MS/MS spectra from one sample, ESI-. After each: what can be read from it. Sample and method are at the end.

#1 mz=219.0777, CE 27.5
157.077 100 C10H9N2- (loss of CH2O3)
158.081 4
175.088 3
201.067 3
219.078 12 precursor
Assignment: Ion C11H11N2O3-, likely [M-H]- of C11H12N2O3; structure open. (p = 0.99).
Candidates for C11H12N2O3 [M-H]-, with the chance of each: O=C(O)C1CC2(O)c3ccccc3NC2N1 (0.30) | Oxindolylalanine, NC(CC1C(=O)Nc2ccccc21)C(=O)O (0.20) | O=C(O)C1CC2c3ccccc3NOC2N1 (0.06) | other (0.44)

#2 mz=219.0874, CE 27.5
72.993 42 C2HO3- (loss of C7H14O3)
95.087 3
99.082 3
113.097 13 C7H13O- (loss of C2H2O5)
127.077 6 C7H11O2- (loss of C2H4O4)
129.092 100 C7H13O2- (loss of C2H2O4)
143.072 56 C7H11O3- (loss of C2H4O3)
157.087 35 C8H13O3- (loss of CH2O3)
173.082 3
219.087 47 precursor
Assignment: Ion C9H15O6-, likely [M-H]- of C9H16O6; structure open. (p = 1.00).

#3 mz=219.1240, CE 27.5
57.035 2 C3H5O- (loss of C7H14O4)
59.014 1 C2H3O2- (loss of C8H16O3)
97.066 3 C6H9O- (loss of C4H10O4)
99.082 1 C6H11O- (loss of C4H8O4)
109.066 4 C7H9O- (loss of C3H10O4)
113.097 2 C7H13O- (loss of C3H6O4)
123.082 3 C8H11O- (loss of C2H8O4)
125.097 6 C8H13O- (loss of C2H6O4)
127.077 2 C7H11O2- (loss of C3H8O3)
132.046 1
141.092 7 C8H13O2- (loss of C2H6O3)
143.108 26 C8H15O2- (loss of C2H4O3)
144.111 1
155.108 3 C9H15O2- (loss of CH2O2 + H2O)
173.119 1 C9H17O3- (loss of CH2O2)
175.040 2
191.035 3
219.124 100 precursor
Assignment: The ion is C10H19O5-. (p = 0.99).

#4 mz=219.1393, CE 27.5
59.014 2 C2H3O2- (loss of C12H16)
111.045 5 C6H7O2- (loss of C8H12)
125.061 4 C7H9O2- (loss of C7H10)
135.082 1
148.053 2
161.098 3 C11H13O- (loss of C3H6O)
163.077 3 C10H11O2- (loss of C4H8)
177.128 1
188.084 2
189.092 4 C12H13O2- (loss of C2H6)
201.129 11 C14H17O- (loss of H2O)
203.108 13 C13H15O2- (loss of CH4)
204.116 33 C13H16O2-•
205.119 1
219.139 100 precursor
Assignment: The ion is C14H19O2-. (p = 1.00).

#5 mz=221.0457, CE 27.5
69.918 4
83.014 44 C4H3O2- (loss of C7H6O3)
93.035 59 C6H5O- (loss of C5H4O4)
117.035 9 C8H5O- (loss of C3H4O4)
119.050 57 C8H7O- (loss of C3H2O4)
121.066 4 C8H9O- (loss of C3O4)
131.050 10 C9H7O- (loss of C2H2O4)
133.066 14 C9H9O- (loss of C2O4)
135.045 5 C8H7O2- (loss of C3H2O3)
145.030 5 C9H5O2- (loss of C2H4O3)
147.045 62 C9H7O2- (loss of C2H2O3)
148.053 9
149.061 67 C9H9O2- (loss of C2O3)
161.025 8 C9H5O3- (loss of C2H4O2)
165.056 19 C9H9O3- (loss of C2O2)
177.056 100 C10H9O3- (loss of CO2)
193.051 23 C10H9O4- (loss of CO)
221.046 63 precursor
Assignment: Ion C11H9O5-, likely [M-H]- of C11H10O5; structure open. (p = 0.99).

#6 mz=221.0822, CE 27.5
59.014 7 C2H3O2- (loss of C10H10O2)
122.038 77 C7H6O2-•
124.017 8
136.017 22 C7H4O3-•
177.092 100 C11H13O2- (loss of CO2)
178.095 3
221.082 74 precursor
Assignment: Ion C12H13O4-, likely [M-H]- of C12H14O4; structure open. (p = 0.99).
Candidates for C12H14O4 [M-H]-, with the chance of each: 3,4-dihydroxy-5-(3-methylbut-2-en-1-yl)benzoic acid, CC(C)=CCc1cc(C(=O)O)cc(O)c1O (0.08) | CC(C)=CCc1c(C(=O)O)ccc(O)c1O (in silico) (0.07) | 2,3-dihydroxy-4-(3-methylbut-2-enyl)benzoic acid, CC(C)=CCc1ccc(C(=O)O)c(O)c1O (0.04) | other (0.81)

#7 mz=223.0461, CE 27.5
55.019 5 C3H3O- (loss of C4H8O7)
57.035 19 C3H5O- (loss of C4H6O7)
59.014 9 C2H3O2- (loss of C5H8O6)
71.014 15 C3H3O2- (loss of C4H8O6)
72.993 6 C2HO3- (loss of C5H10O5)
75.009 8 C2H3O3- (loss of C5H8O5)
83.014 12 C4H3O2- (loss of C3H8O6)
85.030 100 C4H5O2- (loss of C3H6O6)
87.009 4 C3H3O3- (loss of C4H8O5)
101.025 11 C4H5O3- (loss of C3H6O5)
111.009 52 C5H3O3- (loss of C2H8O5)
129.020 27 C5H5O4- (loss of C2H6O4)
147.030 8 C5H7O5- (loss of C2H4O3)
187.025 4
193.015 6
205.036 42 C7H9O7- (loss of H2O)
208.038 5
223.045 34 precursor
Assignment: Ion C7H11O8-, likely [M-H]- of C7H12O8; structure open. Likely class: Organooxygen compounds. (p = 1.00).
Candidates for C7H12O8 [M-H]-, with the chance of each: 2,3,5-trihydroxy-4-methoxyhexanedioic acid, COC(C(O)C(=O)O)C(O)C(O)C(=O)O (0.40) | 2,3,5,6-tetrahydroxyheptanedioic acid, O=C(O)C(O)C(O)CC(O)C(O)C(=O)O (0.05) | 2,3,4,5-tetrahydroxy-3-methylhexanedioic acid, CC(O)(C(O)C(=O)O)C(O)C(O)C(=O)O (0.04) | 2,3,4,5-tetrahydroxy-2-methylhexanedioic acid, CC(O)(C(=O)O)C(O)C(O)C(O)C(=O)O (0.03) | other (0.48)

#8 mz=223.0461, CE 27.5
57.035 14 C3H5O- (loss of C4H6O7)
59.014 11 C2H3O2- (loss of C5H8O6)
71.014 11 C3H3O2- (loss of C4H8O6)
72.993 42 C2HO3- (loss of C5H10O5)
75.009 10 C2H3O3- (loss of C5H8O5)
81.035 20 C5H5O- (loss of C2H6O7)
83.014 6 C4H3O2- (loss of C3H8O6)
85.030 87 C4H5O2- (loss of C3H6O6)
87.009 7 C3H3O3- (loss of C4H8O5)
99.009 18 C4H3O3- (loss of C3H8O5)
111.009 26 C5H3O3- (loss of C2H8O5)
113.025 8 C5H5O3- (loss of C2H6O5)
125.025 60 C6H5O3- (loss of CH6O5)
129.020 89 C5H5O4- (loss of C2H6O4)
143.035 8 C6H7O4- (loss of CH4O4)
147.030 29 C5H7O5- (loss of C2H4O3)
205.035 50 C7H9O7- (loss of H2O)
223.046 100 precursor
Assignment: Ion C7H11O8-, likely [M-H]- of C7H12O8; structure open. Likely class: Organooxygen compounds. (p = 0.97).
Candidates for C7H12O8 [M-H]-, with the chance of each: 2,3,5-trihydroxy-4-methoxyhexanedioic acid, COC(C(O)C(=O)O)C(O)C(O)C(=O)O (0.40) | 2,3,5,6-tetrahydroxyheptanedioic acid, O=C(O)C(O)C(O)CC(O)C(O)C(=O)O (0.05) | 2,3,4,5-tetrahydroxy-3-methylhexanedioic acid, CC(O)(C(O)C(=O)O)C(O)C(O)C(=O)O (0.04) | 2,3,4,5-tetrahydroxy-2-methylhexanedioic acid, CC(O)(C(=O)O)C(O)C(O)C(O)C(=O)O (0.03) | other (0.48)

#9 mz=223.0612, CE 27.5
93.035 10 C6H5O- (loss of C5H6O4)
121.030 39 C7H5O2- (loss of C4H6O3)
135.045 7 C8H7O2- (loss of C3H4O3)
149.025 100 C8H5O3- (loss of C3H6O2)
150.028 3
152.012 9
163.040 9 C9H7O3- coumarate
164.048 69 C9H8O3-•
165.019 7 C8H5O4- (loss of C3H6O)
169.051 4 C8H9O4- (loss of C3H2O)
179.072 6 C10H11O3- (loss of CO2)
193.014 33 C9H5O5- (loss of C2H6)
208.038 44 C10H8O5-•
223.061 29 precursor
Assignment: Neutral formula C11H12O5 ([M-H]-); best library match Sinapic acid, SMILES COc1cc(C=CC(=O)O)cc(OC)c1O. Class: Phenylpropanoids and polyketides > Cinnamic acids and derivatives.

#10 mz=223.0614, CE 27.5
68.966 7
93.035 20 C6H5O- (loss of C5H6O4)
121.030 29 C7H5O2- (loss of C4H6O3)
135.045 12 C8H7O2- (loss of C3H4O3)
149.025 64 C8H5O3- (loss of C3H6O2)
152.012 19 C7H4O4-•
163.040 18 C9H7O3- coumarate
164.048 34 C9H8O3-•
165.020 14 C8H5O4- (loss of C3H6O)
169.051 9 C8H9O4- (loss of C3H2O)
179.071 14 C10H11O3- (loss of CO2)
193.014 80 C9H5O5- (loss of C2H6)
208.038 100 C10H8O5-•
209.042 4
223.061 45 precursor
Assignment: Neutral formula C11H12O5 ([M-H]-); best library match Sinapic acid, SMILES COc1cc(C=CC(=O)O)cc(OC)c1O. Compound class: Phenylpropanoids and polyketides / Cinnamic acids and derivatives. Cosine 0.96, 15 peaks.

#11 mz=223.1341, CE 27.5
57.034 1 C3H5O- (loss of C10H14O2)
59.014 7 C2H3O2- (loss of C11H16O)
69.035 8 C4H5O- (loss of C9H14O2)
71.050 3 C4H7O- (loss of C9H12O2)
83.050 1 C5H7O- (loss of C8H12O2)
85.066 3 C5H9O- (loss of C8H10O2)
95.050 1 C6H7O- (loss of C7H12O2)
109.066 1 C7H9O- (loss of C6H10O2)
125.097 2 C8H13O- (loss of C5H6O2)
141.092 1 C8H13O2- (loss of C5H6O)
149.097 2 C10H13O- (loss of C3H6O2)
167.108 12 C10H15O2- (loss of C3H4O)
177.129 2 C12H17O- (loss of CH2O2)
179.108 5 C11H15O2- (loss of C2H4O)
179.144 11 C12H19O- (loss of CO2)
195.139 29 C12H19O2- (loss of CO)
205.124 19 C13H17O2- (loss of H2O)
223.134 100 precursor
Assignment: The ion is C13H19O3-. Likely class: Fatty Acyls. (p = 1.00).

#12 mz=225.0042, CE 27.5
81.035 4
82.030 6
93.035 5 C6H5O- (loss of C3O6)
109.030 100 C6H5O2- (loss of C3O5)
137.025 93 C7H5O3- (loss of C2O4)
181.014 89 C8H5O5- (loss of CO2)
181.098 5
225.004 9 precursor
Assignment: Ion C9H5O7-, likely [M-H]- of C9H6O7; structure open. (p = 0.99).

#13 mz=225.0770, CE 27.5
59.014 12 C2H3O2- (loss of C9H10O3)
93.035 3
109.030 4
137.025 29 C7H5O3- (loss of C4H8O2)
165.020 100 C8H5O4- (loss of C3H8O)
180.043 95 C9H8O4-•
195.030 39 C9H7O5- (loss of C2H6)
195.066 82 C10H11O4- (loss of CH2O)
210.054 50 C10H10O5-•
225.077 38 precursor
Assignment: The ion is C11H13O5-. Likely class: Organooxygen compounds. (p = 1.00).

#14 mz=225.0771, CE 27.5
59.014 6 C2H3O2- (loss of C9H10O3)
93.035 5 C6H5O- (loss of C5H8O4)
96.960 12
109.030 3
137.025 27 C7H5O3- (loss of C4H8O2)
165.020 97 C8H5O4- (loss of C3H8O)
180.043 100 C9H8O4-•
195.030 41 C9H7O5- (loss of C2H6)
195.066 83 C10H11O4- (loss of CH2O)
210.054 52 C10H10O5-•
225.077 41 precursor
Assignment: The ion is C11H13O5-. Likely class: Organooxygen compounds. (p = 1.00).

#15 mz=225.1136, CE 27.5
59.014 25 C2H3O2- (loss of C10H14O2)
65.003 6
97.030 12 C5H5O2- (loss of C7H12O2)
99.009 4
109.066 3 C7H9O- (loss of C5H8O3)
110.037 4
135.082 3 C9H11O- (loss of C3H6O3)
136.053 3
136.988 7
142.027 6
163.113 12 C11H15O- (loss of CH2O3)
165.019 4
181.124 31 C11H17O2- (loss of CO2)
207.103 75 C12H15O3- (loss of H2O)
208.106 3
225.113 100 precursor
Assignment: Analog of 5-(4-methyl-5-oxo-2H-furan-3-yl)pentanoic acid (CC1=C(CCCCC(=O)O)COC1=O); mass difference +28.0313, +C2H4. 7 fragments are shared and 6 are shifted. That gives C12H18O4 ([M-H]-). The formula is firmer than the structure. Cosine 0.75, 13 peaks.

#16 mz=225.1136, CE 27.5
59.014 100 C2H3O2- (loss of C10H14O2)
65.003 4
93.035 5 C6H5O- (loss of C6H12O3)
136.988 5
153.092 4
165.092 17 C10H13O2- (loss of C2H4O2)
183.103 39 C10H15O3- (loss of C2H2O)
225.114 26 precursor
Assignment: The ion is C12H17O4-. (p = 1.00).

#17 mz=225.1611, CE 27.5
59.014 6 C2H3O2- (loss of C10H18N2)
81.035 17 C5H5O- (loss of C7H16N2O)
83.050 90 C5H7O- (loss of C7H14N2O)
125.072 4 C6H9N2O- (loss of C6H12O)
143.083 3
207.150 11 C12H19N2O- (loss of H2O)
210.054 3
225.161 100 precursor
Assignment: Ion C12H21N2O2-, likely [M-H]- of C12H22N2O2; structure open. (p = 0.98).

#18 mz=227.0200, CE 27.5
111.009 5 C5H3O3- (loss of C4H4O4)
124.017 44 C6H4O3-•
139.004 10
139.040 10 C7H7O3- (loss of C2O4)
140.012 5
168.007 100 C7H4O5-•
169.010 3
183.030 33 C8H7O5- (loss of CO2)
227.019 16 precursor
Assignment: Ion C9H7O7-, likely [M-H]- of C9H8O7; structure open. Likely class: Benzene and substituted derivatives. (p = 0.99).
Candidates for C9H8O7 [M-H]-, with the chance of each: 4,6-dihydroxy-3-methoxyphthalic acid, COc1c(O)cc(O)c(C(=O)O)c1C(=O)O (0.15) | COc1c(O)c(O)cc(C(=O)O)c1C(=O)O (in silico) (0.05) | COc1c(O)cc(C(=O)O)c(C(=O)O)c1O (in silico) (0.05) | COc1cc(O)c(O)c(C(=O)O)c1C(=O)O (in silico) (0.04) | COc1cc(C(=O)O)c(C(=O)O)c(O)c1O (in silico) (0.04) | other (0.67)

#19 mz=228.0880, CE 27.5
71.014 8 C3H3O2- (loss of C7H11NO3)
88.040 100 C3H6NO2- (loss of C7H8O3)
113.061 9 C6H9O2- (loss of C4H5NO3)
114.020 8 C4H4NO3- (loss of C6H10O2)
115.004 14 C4H3O4- (loss of C6H11NO)
132.030 58 C4H6NO4- (loss of C6H8O)
228.088 17 precursor
Assignment: Ion C10H14NO5-, likely [M-H]- of C10H15NO5; structure open. Likely class: Carboxylic acids and derivatives. (p = 1.00).
Candidates for C10H15NO5 [M-H]-, with the chance of each: CCC=CCC(=O)NC(CC(=O)O)C(=O)O (in silico) (0.16) | CC(C)=CCC(=O)NC(CC(=O)O)C(=O)O (in silico) (0.04) | other (0.80)

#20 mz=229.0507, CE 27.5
115.055 3
117.035 5 C8H5O- (loss of C5H4O3)
143.050 63 C10H7O- (loss of C3H2O3)
157.066 4 C11H9O- (loss of C2O3)
185.061 100 C12H9O2- (loss of CO2)
186.064 3
187.040 8 C11H7O3- (loss of C2H2O)
229.051 45 precursor
Assignment: Ion C13H9O4-, likely [M-H]- of C13H10O4; structure open. (p = 0.98).

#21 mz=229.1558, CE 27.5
114.093 2 C6H12NO- (loss of C5H9NO2)
115.088 5 C5H11N2O- (loss of C6H10O2)
130.087 39 C6H12NO2- (loss of C5H9NO)
145.030 3
157.030 2
173.024 2
185.025 1
185.166 35 C10H21N2O- (loss of CO2)
201.019 4
229.156 100 precursor
Assignment: Ion C11H21N2O3-, likely [M-H]- of C11H22N2O3; structure open. Likely class: Carboxylic acids and derivatives. (p = 0.98).
Candidates for C11H22N2O3 [M-H]-, with the chance of each: Valylleucine, CC(C)CC(NC(=O)C(N)C(C)C)C(=O)O (0.19) | ValylIsoleucine, CCC(C)C(NC(=O)C(N)C(C)C)C(=O)O (0.10) | other (0.71)

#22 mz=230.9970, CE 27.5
59.014 3
95.952 4
107.050 46 C7H7O- (loss of CO5S)
151.040 100 C8H7O3- (loss of SO3)
187.007 3
230.997 53 precursor
Assignment: Ion C8H7O6S-, likely [M-H]- of C8H8O6S; structure open. (p = 0.98).
Candidates for C8H8O6S [M-H]-, with the chance of each: 2-[4-(sulfooxy)phenyl]acetic acid, O=C(O)Cc1ccc(OS(=O)(=O)O)cc1 (0.35) | 3-Hydroxyphenylaceitic acid sulfate, O=C(O)Cc1cccc(OS(=O)(=O)O)c1 (0.04) | other (0.61)

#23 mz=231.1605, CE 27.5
57.035 1 C3H5O- (loss of C9H18O3)
125.098 1 C8H13O- (loss of C4H10O3)
127.113 2 C8H15O- (loss of C4H8O3)
155.144 1 C10H19O- (loss of C2H4O3)
171.103 5 C9H15O3- (loss of C3H8O)
185.155 1 C11H21O2- (loss of CH2O2)
195.140 1 C12H19O2- (loss of 2 H2O)
213.150 5 C12H21O3- (loss of H2O)
229.145 3
231.160 100 precursor
Assignment: The ion is C12H23O4-. (p = 1.00).

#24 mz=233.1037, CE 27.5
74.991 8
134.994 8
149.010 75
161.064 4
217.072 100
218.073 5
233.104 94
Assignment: Unknown.

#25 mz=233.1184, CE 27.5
59.014 12 C2H3O2- (loss of C12H14O)
122.038 11 C7H6O2-•
135.045 7 C8H7O2- (loss of C6H10O)
147.119 4
149.061 9 C9H9O2- (loss of C5H8O)
150.068 5
157.066 6 C11H9O- (loss of C3H8O2)
159.082 4
162.069 4
173.097 33 C12H13O- (loss of C2H4O2)
174.105 22 C12H14O-•
187.113 6 C13H15O- (loss of CH2O2)
189.129 100 C13H17O- (loss of CO2)
190.132 3
218.131 7
233.120 32 precursor
Assignment: The ion is C14H17O3-. (p = 1.00).

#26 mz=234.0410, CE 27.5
118.030 4 C7H4NO- (loss of C4H4O4)
146.025 12
147.033 33 C8H5NO2-•
151.028 2
162.020 2
174.020 35
175.028 8 C9H5NO3-•
178.015 4
189.044 2
190.051 5 C10H8NO3- (loss of CO2)
202.015 42
234.041 100 precursor
Assignment: The ion is C11H8NO5-. (p = 1.00).

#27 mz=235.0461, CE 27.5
59.014 8 C2H3O2- (loss of C6H8O6)
71.050 10 C4H7O- (loss of C4H4O7)
72.993 53 C2HO3- (loss of C6H10O5)
81.035 7 C5H5O- (loss of C3H6O7)
83.050 80 C5H7O- (loss of C3H4O7)
111.045 43 C6H7O2- (loss of C2H4O6)
115.040 43 C5H7O3- (loss of C3H4O5)
127.040 100 C6H7O3- (loss of C2H4O5)
129.056 10 C6H9O3- (loss of C2H2O5)
137.025 6 C7H5O3- (loss of CH6O5)
155.035 87 C7H7O4- (loss of CH4O4)
171.030 4 C7H7O5- (loss of CH2O2 + H2O)
189.041 5 C7H9O6- (loss of CH2O2)
199.025 67 C8H7O6- (loss of 2 H2O)
217.036 57 C8H9O7- (loss of H2O)
235.046 14 precursor
Assignment: The ion is C8H11O8-. (p = 1.00).

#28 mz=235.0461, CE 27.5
59.014 21 C2H3O2- (loss of C6H8O6)
61.988 20
71.050 11 C4H7O- (loss of C4H4O7)
72.993 49 C2HO3- (loss of C6H10O5)
74.025 5
81.035 10 C5H5O- (loss of C3H6O7)
83.050 87 C5H7O- (loss of C3H4O7)
101.024 7 C4H5O3- (loss of C4H6O5)
111.045 36 C6H7O2- (loss of C2H4O6)
115.040 45 C5H7O3- (loss of C3H4O5)
127.040 100 C6H7O3- (loss of C2H4O5)
129.056 7 C6H9O3- (loss of C2H2O5)
155.035 83 C7H7O4- (loss of CH4O4)
171.031 7 C7H7O5- (loss of CH2O2 + H2O)
175.061 6
199.025 75 C8H7O6- (loss of 2 H2O)
217.036 59 C8H9O7- (loss of H2O)
235.046 11 precursor
Assignment: The ion is C8H11O8-. (p = 1.00).

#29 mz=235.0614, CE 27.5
92.051 4
93.035 5 C6H5O- (loss of C6H6O4)
121.030 3 C7H5O2- (loss of C5H6O3)
134.038 8 C8H6O2-•
136.041 7
137.025 2 C7H5O3- (loss of C5H6O2)
161.025 2 C9H5O3- (loss of C3H6O2)
162.032 50 C9H6O3-•
163.040 29 C9H7O3- (loss of C3H4O2)
176.048 8 C10H8O3-•
177.019 14 C9H5O4- (loss of C3H6O)
178.027 7 C9H6O4-•
190.027 4
191.035 6 C10H7O4- (loss of C2H4O)
192.043 6 C10H8O4-•
205.052 3
220.038 55 C11H8O5-•
235.061 100 precursor
Assignment: The ion is C12H11O5-. (p = 1.00).

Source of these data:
Source given for the study: Persicaria chinensis
Mass spectrometer: Q Exactive
Dataset: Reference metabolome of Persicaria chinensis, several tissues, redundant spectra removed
